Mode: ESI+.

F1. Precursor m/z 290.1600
290.1603; 100 C13H24NO6+ (precursor)
213.0732; 10 C10H13O5+ (loss of C3H11NO)
231.0854; 6 C10H15O6+ (loss of C3H9N)
129.0524; 6 C6H9O3+ (loss of C7H15NO3)
85.0278; 3 C4H5O2+
144.0971; 3
111.0405; 2
147.0638; 1 C6H11O4+ (loss of C7H13NO2)
229.1093; 1
288.1410; 1
185.9900; 1
192.8795; 1
195.0625; 1 C10H11O4+ (loss of C3H13NO2)
224.9480; 1
272.0261; 1
120.0738; 1
219.9686; 1
202.9947; 1
98.9772; 1
127.0371; 1 C6H7O3+ (loss of C7H17NO3)
141.0879; 1
225.0200; 1
-> Ion formula C13H24NO6+; adduct and structure open. Class: Fatty Acyls. RT = 50 s

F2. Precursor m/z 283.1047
151.0589; 100 C5H11O5+ (loss of C6H4N4)
137.0417; 15
152.0603; 6
169.1368; 3
202.0496; 3
164.0714; 2
254.0840; 2
-> Ion formula C11H15N4O5+; adduct and structure open. RT = 41 s

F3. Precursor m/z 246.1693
228.1580; 100 C12H22NO3+ (loss of H2O)
210.1481; 90 C12H20NO2+ (loss of 2 H2O)
198.1492; 38 C11H20NO2+ (loss of CH4O2)
192.1367; 20 C12H18NO+ (loss of 3 H2O)
246.1662; 13 C12H24NO4+ (precursor)
211.1513; 11
229.1664; 8
147.1218; 7
86.0538; 6
184.1005; 6
193.1164; 5
107.0474; 5 C7H7O+ (loss of C5H17NO3)
111.0559; 5
130.0608; 5
183.0884; 5
158.0655; 4
173.0246; 4
163.0016; 4
174.1296; 4
180.1452; 4
212.1037; 4
188.0655; 4
199.0948; 4
169.0882; 4
85.0608; 3
157.0854; 3
159.0484; 3
173.0939; 3
-> Ion formula C12H24NO4+; adduct and structure open. RT = 140 s

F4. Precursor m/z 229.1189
183.1115; 100 C9H15N2O2+ (loss of CH2O2)
229.1168; 55 C10H17N2O4+ (precursor)
118.0820; 24
116.0676; 18
186.9562; 15
155.1165; 15 C8H15N2O+ (loss of C2H2O3)
211.1032; 14
204.9648; 11
84.0394; 9
86.0909; 8
184.1161; 8
99.0495; 5
105.0298; 5 C2H5N2O3+ (loss of C8H12O)
115.0458; 5
134.0572; 5
105.9295; 3
165.0556; 3
123.1261; 3
81.0663; 3
145.9253; 3
210.0415; 3
113.0134; 3
194.1634; 3
224.0067; 3
181.9470; 3
194.1249; 3
171.0003; 3
111.9919; 2
-> Ion C10H17N2O4+, likely [M+H]+ of C10H16N2O4; structure open. Class: Carboxylic acids and derivatives. RT = 91 s.
Possible structures for C10H16N2O4 [M+H]+ (probability): Pyroglutamylvaline, CC(C)C(NC(=O)C1CCC(=O)N1)C(=O)O, p=0.44; none of these, p=0.56

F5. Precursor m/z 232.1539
232.1540; 100 C11H22NO4+ (precursor)
85.0241; 15
173.0798; 14 C8H13O4+ (loss of C3H9N)
174.0838; 1
144.0985; 1
86.0283; 1
-> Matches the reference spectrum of CAR 4:0: C11H21NO4, ion [M+H]+. RT = 58 s

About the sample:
Source: Homo sapiens
MS platform: maXis
Sample: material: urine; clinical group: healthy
Study: DrugMetabolism
